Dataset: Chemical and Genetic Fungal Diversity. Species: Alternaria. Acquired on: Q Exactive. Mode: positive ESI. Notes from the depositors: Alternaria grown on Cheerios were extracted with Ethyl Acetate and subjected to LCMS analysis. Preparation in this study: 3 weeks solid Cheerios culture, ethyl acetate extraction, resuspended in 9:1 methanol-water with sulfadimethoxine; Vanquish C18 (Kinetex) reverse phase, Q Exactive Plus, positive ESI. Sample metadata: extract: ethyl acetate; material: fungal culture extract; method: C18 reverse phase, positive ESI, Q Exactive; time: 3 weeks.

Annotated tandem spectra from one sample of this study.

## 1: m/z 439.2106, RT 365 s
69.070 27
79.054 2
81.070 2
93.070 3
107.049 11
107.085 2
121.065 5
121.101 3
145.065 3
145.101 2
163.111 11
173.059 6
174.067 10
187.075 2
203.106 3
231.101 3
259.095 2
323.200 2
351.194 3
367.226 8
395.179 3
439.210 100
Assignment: Likely formula C26H30O6 ([M+H]+, ion C26H31O6+).
Peak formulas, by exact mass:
69.070 C5H9+
79.054 C6H7+
81.070 C6H9+
93.070 C7H9+
107.049 C7H7O+
107.085 C8H11+
121.065 C8H9O+
145.065 C10H9O+
145.101 C11H13+
163.111 C11H15O+
173.059 C11H9O2+
174.067 C11H10O2+•
187.075 C12H11O2+
203.106 C13H15O2+
231.101 C14H15O3+
259.095 C15H15O4+
323.200 C22H27O2+
351.194 C23H27O3+ (C3H4O3 lost)
367.226 C24H31O3+ (C2O3 lost)
439.210 C26H31O6+ (precursor)
Ranked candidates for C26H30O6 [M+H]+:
CCC(C)C=CC=CC=CC(=O)C=C(O)C1=C2CC3=C(COC(C)C3)C(=O)C2(C)OC1=O (in silico), p=0.10
something else, p=0.90

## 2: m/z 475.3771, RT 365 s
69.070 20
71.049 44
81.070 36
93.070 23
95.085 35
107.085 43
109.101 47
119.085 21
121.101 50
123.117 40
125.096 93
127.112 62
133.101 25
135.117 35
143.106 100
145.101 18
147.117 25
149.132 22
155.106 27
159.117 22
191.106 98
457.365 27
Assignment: Composition C30H51O4+; not identified further. Likely class: Prenol lipids.
Peak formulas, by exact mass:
69.070 C5H9+
71.049 C4H7O+
81.070 C6H9+
93.070 C7H9+
95.085 C7H11+
107.085 C8H11+
109.101 C8H13+
119.085 C9H11+
123.117 C9H15+
125.096 C8H13O+
127.112 C8H15O+
133.101 C10H13+
135.117 C10H15+
143.106 C8H15O2+
145.101 C11H13+
147.117 C11H15+
149.132 C11H17+
155.106 C9H15O2+
159.117 C12H15+
191.106 C12H15O2+

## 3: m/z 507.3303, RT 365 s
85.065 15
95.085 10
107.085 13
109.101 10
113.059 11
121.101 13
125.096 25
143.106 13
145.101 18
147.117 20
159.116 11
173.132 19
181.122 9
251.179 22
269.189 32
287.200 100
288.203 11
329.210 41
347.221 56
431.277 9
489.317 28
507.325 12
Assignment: Composition C29H47O7+; not identified further.
Peak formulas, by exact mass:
85.065 C5H9O+
95.085 C7H11+
107.085 C8H11+
109.101 C8H13+
113.059 C6H9O2+
125.096 C8H13O+
143.106 C8H15O2+
145.101 C11H13+
147.117 C11H15+
159.116 C12H15+
173.132 C13H17+
181.122 C11H17O2+
251.179 C19H23+
269.189 C19H25O+
287.200 C19H27O2+
329.210 C21H29O3+
347.221 C21H31O4+
431.277 C26H39O5+ (C3H8O2 lost)
507.325 C29H47O7+ (precursor)

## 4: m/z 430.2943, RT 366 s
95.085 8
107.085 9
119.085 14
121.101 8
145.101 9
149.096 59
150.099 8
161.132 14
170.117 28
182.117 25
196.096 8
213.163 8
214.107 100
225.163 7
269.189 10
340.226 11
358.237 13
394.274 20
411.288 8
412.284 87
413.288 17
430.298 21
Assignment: Level 3: C26H39NO4 | [M+H]+ | CCC(C)c1c(O)c(C(=O)C2C3C(C)CC(C)CC3C=CC2C2(C)OC2C)c(O)n1C or isomer.
Peak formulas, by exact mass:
95.085 C7H11+
107.085 C8H11+
119.085 C9H11+
145.101 C11H13+
161.132 C12H17+
170.117 C9H16NO2+
182.117 C10H16NO2+
196.096 C10H14NO3+
213.163 C16H21+
214.107 C10H16NO4+
225.163 C17H21+
340.226 C22H30NO2+ (C4H10O2 lost)
358.237 C22H32NO3+ (C4H8O lost)
394.274 C26H36NO2+ (2 H2O lost)
412.284 C26H38NO3+ (H2O lost)
430.298 C26H40NO4+ (precursor)

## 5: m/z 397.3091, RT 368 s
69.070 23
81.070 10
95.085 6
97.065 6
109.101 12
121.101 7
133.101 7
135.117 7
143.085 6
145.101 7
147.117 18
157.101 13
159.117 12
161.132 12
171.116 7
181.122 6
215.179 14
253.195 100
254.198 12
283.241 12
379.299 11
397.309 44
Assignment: Composition C27H41O2+; not identified further.
Peak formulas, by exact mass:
69.070 C5H9+
81.070 C6H9+
95.085 C7H11+
97.065 C6H9O+
109.101 C8H13+
133.101 C10H13+
135.117 C10H15+
143.085 C11H11+
145.101 C11H13+
147.117 C11H15+
157.101 C12H13+
159.117 C12H15+
161.132 C12H17+
171.116 C13H15+
181.122 C11H17O2+
215.179 C16H23+
253.195 C19H25+
283.241 C21H31+
379.299 C27H39O+ (H2O lost)
397.309 C27H41O2+ (precursor)

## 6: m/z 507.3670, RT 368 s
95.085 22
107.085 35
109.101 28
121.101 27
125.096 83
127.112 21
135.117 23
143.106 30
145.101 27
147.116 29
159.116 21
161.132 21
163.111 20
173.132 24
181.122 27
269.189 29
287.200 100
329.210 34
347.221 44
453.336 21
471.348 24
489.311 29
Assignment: Composition C30H51O6+; not identified further.
Peak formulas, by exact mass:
95.085 C7H11+
107.085 C8H11+
109.101 C8H13+
125.096 C8H13O+
127.112 C8H15O+
135.117 C10H15+
143.106 C8H15O2+
145.101 C11H13+
147.116 C11H15+
159.116 C12H15+
161.132 C12H17+
163.111 C11H15O+
173.132 C13H17+
181.122 C11H17O2+
269.189 C19H25O+
287.200 C19H27O2+
347.221 C21H31O4+
453.336 C30H45O3+ (3 H2O lost)

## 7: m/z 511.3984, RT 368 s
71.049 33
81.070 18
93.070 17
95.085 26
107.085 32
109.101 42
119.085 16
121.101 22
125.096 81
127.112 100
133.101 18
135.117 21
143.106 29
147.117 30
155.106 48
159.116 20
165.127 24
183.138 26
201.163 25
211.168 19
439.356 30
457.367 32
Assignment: Likely formula C30H54O6 ([M+H]+, ion C30H55O6+).
Peak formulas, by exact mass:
71.049 C4H7O+
81.070 C6H9+
93.070 C7H9+
95.085 C7H11+
107.085 C8H11+
109.101 C8H13+
119.085 C9H11+
125.096 C8H13O+
127.112 C8H15O+
133.101 C10H13+
135.117 C10H15+
143.106 C8H15O2+
147.117 C11H15+
155.106 C9H15O2+
159.116 C12H15+
165.127 C11H17O+
183.138 C11H19O2+
201.163 C15H21+
211.168 C13H23O2+
439.356 C30H47O2+ (H8O4 lost)
457.367 C30H49O3+ (3 H2O lost)

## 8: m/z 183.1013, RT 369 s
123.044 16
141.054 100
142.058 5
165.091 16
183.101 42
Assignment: Composition C10H15O3+; not identified further.
Peak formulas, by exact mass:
123.044 C7H7O2+ (C3H8O lost)
141.054 C7H9O3+ (C3H6 lost)
165.091 C10H13O2+ (H2O lost)
183.101 C10H15O3+ (precursor)

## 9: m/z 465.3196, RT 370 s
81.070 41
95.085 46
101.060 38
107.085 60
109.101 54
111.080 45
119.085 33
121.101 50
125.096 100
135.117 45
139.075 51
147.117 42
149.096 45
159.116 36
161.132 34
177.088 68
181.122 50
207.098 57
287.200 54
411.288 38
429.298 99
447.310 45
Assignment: Composition C27H45O6+; not identified further.
Peak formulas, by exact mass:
81.070 C6H9+
95.085 C7H11+
101.060 C5H9O2+
107.085 C8H11+
109.101 C8H13+
111.080 C7H11O+
119.085 C9H11+
125.096 C8H13O+
135.117 C10H15+
139.075 C8H11O2+
147.117 C11H15+
149.096 C10H13O+
159.116 C12H15+
161.132 C12H17+
181.122 C11H17O2+
287.200 C19H27O2+
411.288 C27H39O3+ (3 H2O lost)
429.298 C27H41O4+ (2 H2O lost)
447.310 C27H43O5+ (H2O lost)

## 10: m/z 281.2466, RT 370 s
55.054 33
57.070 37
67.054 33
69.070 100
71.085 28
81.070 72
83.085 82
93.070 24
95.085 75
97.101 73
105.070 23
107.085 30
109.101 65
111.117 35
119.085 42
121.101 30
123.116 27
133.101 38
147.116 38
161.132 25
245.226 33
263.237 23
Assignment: Composition C18H33O2+; not identified further.
Peak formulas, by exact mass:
55.054 C4H7+
57.070 C4H9+
67.054 C5H7+
69.070 C5H9+
71.085 C5H11+
81.070 C6H9+
83.085 C6H11+
93.070 C7H9+
95.085 C7H11+
97.101 C7H13+
105.070 C8H9+
107.085 C8H11+
109.101 C8H13+
111.117 C8H15+
119.085 C9H11+
123.116 C9H15+
133.101 C10H13+
147.116 C11H15+
245.226 C18H29+ (2 H2O lost)
263.237 C18H31O+ (H2O lost)

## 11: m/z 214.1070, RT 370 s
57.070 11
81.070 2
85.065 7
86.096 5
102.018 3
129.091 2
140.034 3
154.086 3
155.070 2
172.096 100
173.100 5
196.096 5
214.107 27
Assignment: Composition C10H16NO4+; not identified further.
Peak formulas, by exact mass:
57.070 C4H9+
85.065 C5H9O+
86.096 C5H12N+
172.096 C8H14NO3+ (C2H2O lost)
196.096 C10H14NO3+ (H2O lost)
214.107 C10H16NO4+ (precursor)

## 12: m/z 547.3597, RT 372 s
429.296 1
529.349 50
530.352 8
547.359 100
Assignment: Likely formula C30H52O7 ([M+Na]+, ion C30H52NaO7+).
Peak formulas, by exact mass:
529.349 C30H50NaO6+ (H2O lost)
547.359 C30H52NaO7+ (precursor)

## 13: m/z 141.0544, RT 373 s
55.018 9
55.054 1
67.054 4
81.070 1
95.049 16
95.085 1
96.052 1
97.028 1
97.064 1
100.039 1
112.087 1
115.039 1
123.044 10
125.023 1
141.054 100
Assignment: Composition C7H9O3+; not identified further. Co-elutes with 8, which gives this ion as a fragment: possibly formed in the source.
Peak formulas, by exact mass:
55.018 C3H3O+ (C4H6O2 lost)
55.054 C4H7+ (C3H2O3 lost)
67.054 C5H7+ (C2H2O3 lost)
95.049 C6H7O+ (CH2O2 lost)
97.028 C5H5O2+ (C2H4O lost)
97.064 C6H9O+ (CO2 lost)
115.039 C5H7O3+ (C2H2 lost)
123.044 C7H7O2+ (H2O lost)
141.054 C7H9O3+ (precursor)

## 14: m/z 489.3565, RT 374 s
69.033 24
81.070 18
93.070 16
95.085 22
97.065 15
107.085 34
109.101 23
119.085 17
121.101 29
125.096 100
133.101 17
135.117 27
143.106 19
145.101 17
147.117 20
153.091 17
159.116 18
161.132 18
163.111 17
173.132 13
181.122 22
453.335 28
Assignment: Composition C30H49O5+; not identified further.
Peak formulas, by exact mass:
69.033 C4H5O+
81.070 C6H9+
93.070 C7H9+
95.085 C7H11+
97.065 C6H9O+
107.085 C8H11+
109.101 C8H13+
119.085 C9H11+
125.096 C8H13O+
133.101 C10H13+
135.117 C10H15+
143.106 C8H15O2+
145.101 C11H13+
147.117 C11H15+
153.091 C9H13O2+
159.116 C12H15+
161.132 C12H17+
163.111 C11H15O+
173.132 C13H17+
181.122 C11H17O2+
453.335 C30H45O3+ (2 H2O lost)

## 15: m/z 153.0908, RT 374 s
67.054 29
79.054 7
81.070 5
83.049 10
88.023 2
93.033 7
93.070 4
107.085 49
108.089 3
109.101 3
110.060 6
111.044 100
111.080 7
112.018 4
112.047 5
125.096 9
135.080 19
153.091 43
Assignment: Composition C9H13O2+; not identified further.
Peak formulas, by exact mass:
67.054 C5H7+ (C4H6O2 lost)
79.054 C6H7+ (C3H6O2 lost)
81.070 C6H9+ (C3H4O2 lost)
83.049 C5H7O+ (C4H6O lost)
93.033 C6H5O+ (C3H8O lost)
107.085 C8H11+ (CH2O2 lost)
111.044 C6H7O2+ (C3H6 lost)
111.080 C7H11O+ (C2H2O lost)
125.096 C8H13O+ (CO lost)
135.080 C9H11O+ (H2O lost)
153.091 C9H13O2+ (precursor)

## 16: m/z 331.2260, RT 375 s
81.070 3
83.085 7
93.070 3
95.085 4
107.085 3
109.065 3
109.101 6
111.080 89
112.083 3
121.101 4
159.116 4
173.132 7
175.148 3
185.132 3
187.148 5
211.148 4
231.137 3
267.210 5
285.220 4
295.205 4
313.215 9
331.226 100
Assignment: Composition C21H31O3+; not identified further.
Peak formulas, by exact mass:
83.085 C6H11+
95.085 C7H11+
109.101 C8H13+
111.080 C7H11O+
159.116 C12H15+
173.132 C13H17+
187.148 C14H19+
211.148 C16H19+
267.210 C20H27+ (CH2O2 + H2O lost)
285.220 C20H29O+ (CH2O2 lost)
295.205 C21H27O+ (2 H2O lost)
313.215 C21H29O2+ (H2O lost)
331.226 C21H31O3+ (precursor)

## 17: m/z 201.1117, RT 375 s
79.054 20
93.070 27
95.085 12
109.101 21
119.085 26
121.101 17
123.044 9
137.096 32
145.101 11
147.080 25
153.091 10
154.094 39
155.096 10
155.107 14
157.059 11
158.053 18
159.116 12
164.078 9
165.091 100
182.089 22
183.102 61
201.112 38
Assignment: Likely formula C10H16O4 ([M+H]+, ion C10H17O4+).
Peak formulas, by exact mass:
79.054 C6H7+
93.070 C7H9+
95.085 C7H11+
109.101 C8H13+ (C2H4O4 lost)
119.085 C9H11+ (CH6O4 lost)
123.044 C7H7O2+ (C3H10O2 lost)
137.096 C9H13O+ (CH2O2 + H2O lost)
147.080 C10H11O+ (3 H2O lost)
153.091 C9H13O2+ (CH4O2 lost)
155.107 C9H15O2+ (CH2O2 lost)
165.091 C10H13O2+ (2 H2O lost)
183.102 C10H15O3+ (H2O lost)
201.112 C10H17O4+ (precursor)

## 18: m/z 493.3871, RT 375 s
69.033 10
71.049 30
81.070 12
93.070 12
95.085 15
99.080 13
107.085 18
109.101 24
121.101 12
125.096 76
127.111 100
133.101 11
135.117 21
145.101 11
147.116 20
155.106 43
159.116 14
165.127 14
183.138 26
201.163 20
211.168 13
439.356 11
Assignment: Likely formula C30H52O5 ([M+H]+, ion C30H53O5+). Likely class: Prenol lipids.
Peak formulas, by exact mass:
69.033 C4H5O+
71.049 C4H7O+
81.070 C6H9+
93.070 C7H9+
95.085 C7H11+
99.080 C6H11O+
107.085 C8H11+
109.101 C8H13+
125.096 C8H13O+
127.111 C8H15O+
133.101 C10H13+
135.117 C10H15+
145.101 C11H13+
147.116 C11H15+
155.106 C9H15O2+
159.116 C12H15+
165.127 C11H17O+
183.138 C11H19O2+
201.163 C15H21+
211.168 C13H23O2+
439.356 C30H47O2+ (3 H2O lost)

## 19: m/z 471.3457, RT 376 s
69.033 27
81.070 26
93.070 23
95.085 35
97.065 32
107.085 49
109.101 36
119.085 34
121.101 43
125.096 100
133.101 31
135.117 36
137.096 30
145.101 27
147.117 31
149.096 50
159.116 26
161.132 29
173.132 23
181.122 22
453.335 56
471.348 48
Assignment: Composition C30H47O4+; not identified further.
Peak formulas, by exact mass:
69.033 C4H5O+
81.070 C6H9+
93.070 C7H9+
95.085 C7H11+
97.065 C6H9O+
107.085 C8H11+
109.101 C8H13+
119.085 C9H11+
125.096 C8H13O+
133.101 C10H13+
135.117 C10H15+
137.096 C9H13O+
145.101 C11H13+
147.117 C11H15+
149.096 C10H13O+
159.116 C12H15+
161.132 C12H17+
173.132 C13H17+
181.122 C11H17O2+
453.335 C30H45O3+ (H2O lost)
471.348 C30H47O4+ (precursor)

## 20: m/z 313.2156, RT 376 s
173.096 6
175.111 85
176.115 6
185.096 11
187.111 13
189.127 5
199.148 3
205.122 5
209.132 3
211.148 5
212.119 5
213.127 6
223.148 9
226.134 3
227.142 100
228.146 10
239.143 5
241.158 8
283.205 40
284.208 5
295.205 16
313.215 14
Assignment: Composition C21H29O2+; not identified further.
Peak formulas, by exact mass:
173.096 C12H13O+
175.111 C12H15O+
185.096 C13H13O+
187.111 C13H15O+
189.127 C13H17O+
205.122 C13H17O2+
211.148 C16H19+
213.127 C15H17O+
223.148 C17H19+ (C4H10O2 lost)
227.142 C16H19O+ (C5H10O lost)
239.143 C17H19O+ (C4H10O lost)
241.158 C17H21O+ (C4H8O lost)
283.205 C20H27O+ (CH2O lost)
295.205 C21H27O+ (H2O lost)
313.215 C21H29O2+ (precursor)
